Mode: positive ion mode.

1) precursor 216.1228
# MAJOR [>20%]
216.122 [precursor], 198.112 [C10H16NO3+ (H2O lost)], 126.090 [C7H12NO+ (C3H6O3 lost)]
# MODERATE [5-20%]
188.119, 128.063, 77.041, 71.053, 70.065 [C4H8N+]
# MINOR [<5%]
92.904, 55.936
Call: Ion formula C10H18NO4+; adduct and structure open. Confidence 1.00. tR 25.0 min.

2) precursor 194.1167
# MAJOR [>20%]
194.119 [precursor], 135.043 [C8H7O2+ (C3H9N lost)], 107.049 [C7H7O+ (C4H9NO lost)], 77.040
# MODERATE [5-20%]
152.898, 134.897, 58.070
# MINOR [<5%]
79.059, 53.042
Call: Ion formula C11H16NO2+; adduct and structure open. Confidence 1.00. tR 25.0 min.

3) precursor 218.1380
# MAJOR [>20%]
200.128 [C10H18NO3+ (H2O lost)]
# MODERATE [5-20%]
182.116, 156.105, 152.108 [C9H14NO+ (CH6O3 lost)], 128.105, 84.080 [C5H10N+]
# MINOR [<5%]
121.036, 118.921, 72.084, 70.066 [C4H8N+]
Call: Ion formula C10H20NO4+; adduct and structure open. Confidence 1.00. tR 25.0 min.

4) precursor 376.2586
# MAJOR [>20%]
376.260 [precursor]
# MODERATE [5-20%]
302.189 [C19H26O3+•], 293.186 [C16H25N2O3+ (C5H9N lost)], 292.198, 275.175 [C16H23N2O2+], 209.133
# MINOR [<5%]
292.210, 219.117, 218.124, 208.143, 191.115, 126.055 [C6H8NO2+], 125.072, 57.073
Call: Ion formula C21H34N3O3+; adduct and structure open. This ion alone may not settle the call. Confidence 0.93. tR 25.0 min.

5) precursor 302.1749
# MAJOR [>20%]
256.169 [C17H22NO+ (CH2O2 lost)], 200.107 [C13H14NO+], 186.128 [C13H16N+], 143.084, 128.061 [C10H8+•]
# MODERATE [5-20%]
302.177 [precursor], 214.123 [C14H16NO+ (C4H8O2 lost)], 188.104, 172.112 [C12H14N+], 172.086, 171.105 [C12H13N+•], 171.078, 170.098 [C12H12N+], 145.098
Call: Likely formula C18H23NO3 ([M+H]+, ion C18H24NO3+). Likely class: Carboxylic acids and derivatives. Confidence 0.94. tR 25.1 min.

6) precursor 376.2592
# MAJOR [>20%]
376.261 [precursor], 302.188 [C17H24N3O2+ (C4H10O lost)]
# MODERATE [5-20%]
293.182, 292.202 [C16H26N3O2+ (C5H8O lost)], 275.176 [C16H23N2O2+], 209.131
# MINOR [<5%]
358.252, 260.151, 219.115, 218.129 [C12H16N3O+], 210.113 [C11H16NO3+], 191.118 [C11H15N2O+], 125.073, 57.074
Call: Ion formula C21H34N3O3+; adduct and structure open. This ion alone may not settle the call. Confidence 0.95. tR 25.1 min.

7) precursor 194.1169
# MAJOR [>20%]
194.119 [precursor], 135.045 [C8H7O2+ (C3H9N lost)], 107.050 [C7H7O+ (C4H9NO lost)], 77.040 [C6H5+]
# MODERATE [5-20%]
152.063, 134.893, 79.054 [C6H7+], 58.067, 51.029
# MINOR [<5%]
109.035, 105.074, 72.937, 50.019
Call: Ion formula C11H16NO2+; adduct and structure open. Confidence 1.00. tR 25.2 min.

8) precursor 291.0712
# MAJOR [>20%]
188.967 [C6H5O3S2+], 144.980
# MODERATE [5-20%]
231.014 [C9H11O3S2+ (C3H8O lost)], 208.915, 204.889, 167.015, 84.959
# MINOR [<5%]
172.972 [C6H5O2S2+], 121.103, 88.949, 84.972
Call: Level 2: Isoprothiolane | C12H18O4S2 | [M+H]+ | C1CSC(=C(C(=O)OC(C)C)C(=O)OC(C)C)S1 Stereochemistry is not determined. tR 27.2 min.

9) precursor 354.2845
# MAJOR [>20%]
175.132 [C9H19O3+], 103.076 [C5H11O2+], 59.052
# MODERATE [5-20%]
163.135, 119.068, 101.100, 87.044 [C4H7O2+], 55.059
# MINOR [<5%]
174.964, 57.072
Call: Likely formula C17H36O6 ([M+NH4]+, ion C17H40NO6+). Likely class: Organooxygen compounds. Confidence 0.94. tR 27.8 min.
Structure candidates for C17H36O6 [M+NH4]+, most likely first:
CCCCOCCOCCOCOCCOCCOCCCC: 0.42
something else: 0.58

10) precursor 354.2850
# MAJOR [>20%]
103.076 [C5H11O2+], 59.051
# MODERATE [5-20%]
201.085, 175.136, 163.134, 107.070 [C4H11O3+], 101.096 [C6H13O+], 89.060 [C4H9O2+], 87.045 [C4H7O2+]
# MINOR [<5%]
175.131, 147.116, 119.069, 57.073, 55.056
Call: Likely formula C17H36O6 ([M+NH4]+, ion C17H40NO6+). Likely class: Organooxygen compounds. Confidence 0.94. tR 27.8 min.
Structure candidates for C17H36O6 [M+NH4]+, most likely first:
CCCCOCCOCCOCOCCOCCOCCCC: 0.42
something else: 0.58

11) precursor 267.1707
# MAJOR [>20%]
98.984 [H4O4P+], 80.974 [H2O3P+]
# MODERATE [5-20%]
156.889, 149.056, 105.036, 62.962, 57.070 [C4H9+]
# MINOR [<5%]
184.882
Call: Likely formula C12H27O4P ([M+H]+, ion C12H28O4P+). Likely class: Organic phosphoric acids and derivatives. Confidence 0.96. tR 29.6 min.
Structure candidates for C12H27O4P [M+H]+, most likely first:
Tributyl phosphate, CCCCOP(=O)(OCCCC)OCCCC: 0.30
Triisobutyl phosphate, CC(C)COP(=O)(OCC(C)C)OCC(C)C: 0.11
something else: 0.59

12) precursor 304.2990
# MAJOR [>20%]
304.299 [precursor], 212.238 [C14H30N+ (C7H8 lost)], 91.055 [C7H7+]
# MODERATE [5-20%]
58.068
# MINOR [<5%]
128.880, 113.060, 84.964, 65.048, 65.040
Call: Benzododecinium, CCCCCCCCCCCC[N+](C)(C)Cc1ccccc1 or a close isomer (C21H38N, [M]+). Likely class: Benzene and substituted derivatives. Confidence 0.94. tR 29.7 min.
Structure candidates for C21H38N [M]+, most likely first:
Benzododecinium, CCCCCCCCCCCC[N+](C)(C)Cc1ccccc1: 0.48
something else: 0.52

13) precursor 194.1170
# MAJOR [>20%]
194.115, 135.044 [C8H7O2+ (C3H9N lost)], 107.050 [C7H7O+ (C4H9NO lost)], 77.041
# MODERATE [5-20%]
134.902, 79.056, 58.067
# MINOR [<5%]
91.052, 89.039, 72.940, 65.045, 63.027, 55.018, 50.019
Call: Ion formula C11H16NO2+; adduct and structure open. Confidence 1.00. tR 29.7 min.

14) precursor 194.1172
# MAJOR [>20%]
194.119 [precursor], 135.044 [C8H7O2+ (C3H9N lost)], 107.050 [C7H7O+ (C4H9NO lost)], 77.040
# MODERATE [5-20%]
79.053, 58.070, 51.026
# MINOR [<5%]
152.069, 59.073, 55.937, 50.015
Call: Ion formula C11H16NO2+; adduct and structure open. Confidence 1.00. tR 29.8 min.

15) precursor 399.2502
# MAJOR [>20%]
299.163 [C12H28O6P+], 199.073 [C6H16O5P+], 101.095 [C6H13O+]
# MODERATE [5-20%]
399.255 [precursor], 358.183, 175.017, 143.008, 98.981, 83.085 [C6H11+], 59.053, 57.072, 55.056
# MINOR [<5%]
129.058, 101.059
Call: Ion formula C18H40O7P+; adduct and structure open. Likely class: Organic phosphoric acids and derivatives. Confidence 1.00. tR 30.7 min.

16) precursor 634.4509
# MAJOR [>20%]
634.452 [precursor], 617.453, 617.430 [C33H61O10+ (NH3 lost)], 617.410, 271.157 [C17H21NO2+•], 147.102 [C7H15O3+]
# MODERATE [5-20%]
525.368, 397.290, 347.267, 177.119, 135.087, 101.059 [C5H9O2+], 73.066 [C4H9O+]
# MINOR [<5%]
85.104
Call: Ion formula C33H64NO10+; adduct and structure open. Confidence 0.96. tR 30.9 min.

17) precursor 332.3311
# MAJOR [>20%]
332.331 [precursor], 240.268 [C16H34N+ (C7H8 lost)], 91.055 [C7H7+]
# MODERATE [5-20%]
58.068
# MINOR [<5%]
65.040
Call: Benzyl-dimethyl-tetradecylammonium, CCCCCCCCCCCCCC[N+](C)(C)Cc1ccccc1 or a close isomer (C23H42N, [M]+). Likely class: Benzene and substituted derivatives. Confidence 0.96. tR 31.1 min.
Structure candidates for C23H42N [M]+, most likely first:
Benzyl-dimethyl-tetradecylammonium, CCCCCCCCCCCCCC[N+](C)(C)Cc1ccccc1: 0.96
something else: 0.04

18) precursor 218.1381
# MAJOR [>20%]
200.127 [C10H18NO3+ (H2O lost)], 84.082 [C5H10N+]
# MODERATE [5-20%]
218.136, 200.101, 182.117 [C10H16NO2+ (2 H2O lost)], 156.097, 144.075, 143.071 [C7H11O3+ (C3H9NO lost)], 110.093, 70.067
# MINOR [<5%]
152.106 [C9H14NO+ (CH6O3 lost)], 138.088, 98.097
Call: Ion formula C10H20NO4+; adduct and structure open. Confidence 1.00. tR 31.2 min.

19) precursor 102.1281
# MAJOR [>20%]
102.125, 74.095, 72.082 [C4H10N+ (C2H6 lost)], 58.066 [C3H8N+ (C3H8 lost)]
# MINOR [<5%]
61.931
Call: Likely formula C6H15N ([M+H]+, ion C6H16N+). Confidence 0.90. tR 31.3 min.
Structure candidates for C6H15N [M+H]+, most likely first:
Triethylamine, CCN(CC)CC: 0.45
something else: 0.55

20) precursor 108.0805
# MAJOR [>20%]
108.082, 93.058 [C6H7N+•], 92.050 [C6H6N+ (CH4 lost)], 66.044, 65.041
# MODERATE [5-20%]
77.042, 67.041, 53.040 [C4H5+ (C3H5N lost)], 51.030
# MINOR [<5%]
67.051
Call: Likely formula C7H9N ([M+H]+, ion C7H10N+). Confidence 0.90. tR 31.3 min.

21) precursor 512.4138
# MAJOR [>20%]
327.204 [C14H31O8+]
# MODERATE [5-20%]
283.180, 177.111, 133.089, 89.060 [C4H9O2+]
# MINOR [<5%]
495.393
Call: Likely formula C26H54O8 ([M+NH4]+, ion C26H58NO8+). Likely class: Organooxygen compounds. Confidence 0.97. tR 32.2 min.
Structure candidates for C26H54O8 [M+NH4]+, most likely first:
Dodecylheptaglycol, CCCCCCCCCCCCOCCOCCOCCOCCOCCOCCOCCO: 0.18
CCCCCCCCCCC(C)OCCOCCOCCOCCOCCOCCOCCO (in silico): 0.07
CCCCCCCC(CCCC)OCCOCCOCCOCCOCCOCCOCCO: 0.06
something else: 0.69

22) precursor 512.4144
# MAJOR [>20%]
512.410 [precursor], 327.200 [C14H31O8+], 177.114 [C11H15NO+•], 133.085 [C6H13O3+]
# MODERATE [5-20%]
327.222, 239.149 [C10H23O6+], 221.138 [C10H21O5+], 89.059
# MINOR [<5%]
89.066
Call: Ion formula C26H58NO8+; adduct and structure open. Likely class: Organooxygen compounds. Confidence 0.99. tR 32.3 min.

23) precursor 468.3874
# MAJOR [>20%]
283.174 [C12H27O7+], 239.142, 177.113, 89.061
# MODERATE [5-20%]
451.393, 133.088
# MINOR [<5%]
133.077
Call: Likely formula C24H50O7 ([M+NH4]+, ion C24H54NO7+). Likely class: Organooxygen compounds. Confidence 0.93. tR 32.3 min.
Structure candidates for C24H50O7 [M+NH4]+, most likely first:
Hexaethylene glycol monododecyl ether, CCCCCCCCCCCCOCCOCCOCCOCCOCCOCCO: 0.35
CCCCCCCCCCC(C)OCCOCCOCCOCCOCCOCCO (in silico): 0.08
something else: 0.57

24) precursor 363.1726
# MAJOR [>20%]
251.046 [C12H12O4P+], 215.029
# MODERATE [5-20%]
261.041, 152.063 [C12H8+•], 77.041
# MINOR [<5%]
250.240, 175.018, 153.066, 152.075
Call: 2-Ethylhexyl diphenyl phosphate, C20H27O4P, [M+H]+, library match (level 2). SMILES CCCCC(CC)COP(=O)(Oc1ccccc1)Oc1ccccc1. tR 32.8 min.

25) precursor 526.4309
# MAJOR [>20%]
526.429 [precursor], 327.201 [C14H31O8+], 133.086, 89.061
# MODERATE [5-20%]
509.408 [C27H57O8+ (NH3 lost)], 326.154, 177.110
# MINOR [<5%]
386.167, 309.177, 283.173, 239.144, 221.138, 71.089
Call: Likely formula C27H56O8 ([M+NH4]+, ion C27H60NO8+). Likely class: Organooxygen compounds. Confidence 0.91. tR 33.2 min.

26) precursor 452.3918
# MAJOR [>20%]
239.149 [C10H23O6+], 133.089, 89.060
# MODERATE [5-20%]
177.118, 151.097 [C6H15O4+], 69.044
Call: Ion formula C24H54NO6+; adduct and structure open. Likely class: Organooxygen compounds. Confidence 0.99. tR 34.1 min.

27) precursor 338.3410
# MAJOR [>20%]
338.343 [precursor], 321.316 [C22H41O+ (NH3 lost)], 303.304 [C22H39+ (H2O + NH3 lost)], 83.087, 69.073
# MODERATE [5-20%]
149.133 [C11H17+], 123.116 [C9H15+], 121.102 [C9H13+], 109.102 [C8H13+], 97.100 [C7H13+], 95.086 [C7H11+], 81.072, 57.074, 55.058
Call: Likely formula C22H43NO ([M+H]+, ion C22H44NO+). Likely class: Fatty Acyls. Confidence 0.95. tR 34.5 min.

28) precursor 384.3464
# MAJOR [>20%]
338.341 [C22H44NO+ (CH2O2 lost)], 321.314 [C22H41O+ (CH5NO2 lost)], 303.305 [C22H39+ (CH7NO3 lost)]
# MODERATE [5-20%]
149.130, 135.118 [C10H15+], 97.102 [C7H13+], 83.088, 69.072, 57.073, 55.057
# MINOR [<5%]
254.247 [C16H32NO+], 128.108 [C7H14NO+], 121.100 [C9H13+], 81.071 [C6H9+]
Call: Likely formula C23H45NO3 ([M+H]+, ion C23H46NO3+). Likely class: Fatty Acyls. Confidence 0.95. tR 34.5 min.

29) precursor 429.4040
# MAJOR [>20%]
338.341 [C22H44NO+ (C3H9NO2 lost)], 321.316 [C22H41O+]
# MODERATE [5-20%]
303.305 [C22H39+]
# MINOR [<5%]
337.282, 282.276, 69.073
Call: Ion formula C25H53N2O3+; adduct and structure open. Confidence 0.97. tR 34.5 min.

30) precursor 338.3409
# MAJOR [>20%]
338.341 [precursor], 321.314 [C22H41O+ (NH3 lost)], 303.306 [C22H39+ (H2O + NH3 lost)], 83.086 [C6H11+], 69.072, 55.058
# MODERATE [5-20%]
149.132 [C11H17+], 135.116 [C10H15+], 121.102 [C9H13+], 109.101 [C8H13+], 97.102 [C7H13+], 95.086 [C7H11+], 81.070 [C6H9+], 57.073
Call: Likely formula C22H43NO ([M+H]+, ion C22H44NO+). Likely class: Fatty Acyls. Confidence 0.97. tR 34.5 min.

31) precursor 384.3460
# MAJOR [>20%]
338.342 [C22H44NO+ (CH2O2 lost)], 321.317 [C22H41O+ (CH5NO2 lost)], 303.304 [C22H39+ (CH7NO3 lost)]
# MODERATE [5-20%]
149.133 [C11H17+], 135.117 [C10H15+], 121.103, 111.118, 97.102 [C7H13+], 95.087 [C7H11+], 83.087, 81.071, 69.072, 57.073, 55.058
Call: Likely formula C23H45NO3 ([M+H]+, ion C23H46NO3+). Confidence 0.96. tR 34.5 min.

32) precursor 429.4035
# MAJOR [>20%]
338.343 [C22H44NO+ (C3H9NO2 lost)], 321.315 [C22H41O+]
# MODERATE [5-20%]
303.306 [C22H39+]
# MINOR [<5%]
384.344, 337.265, 163.150, 149.132, 135.118, 121.100, 97.102, 83.087, 69.073
Call: Ion formula C25H53N2O3+; adduct and structure open. Confidence 0.97. tR 34.5 min.

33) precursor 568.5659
# MAJOR [>20%]
568.564 [precursor]
# MODERATE [5-20%]
312.327 [C20H42NO+], 311.295 [C20H39O2+], 284.292, 283.259
# MINOR [<5%]
339.325 [C22H43O2+], 302.312, 256.263 [C16H34NO+], 88.076, 71.085
Call: Ion formula C36H74NO3+; adduct and structure open. Confidence 0.99. tR 35.8 min.

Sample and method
Source given for the study: vinegar
Instrument: Agilent 5977B,  TripleTOF5600
This injection: material: commercial vinegar
Project: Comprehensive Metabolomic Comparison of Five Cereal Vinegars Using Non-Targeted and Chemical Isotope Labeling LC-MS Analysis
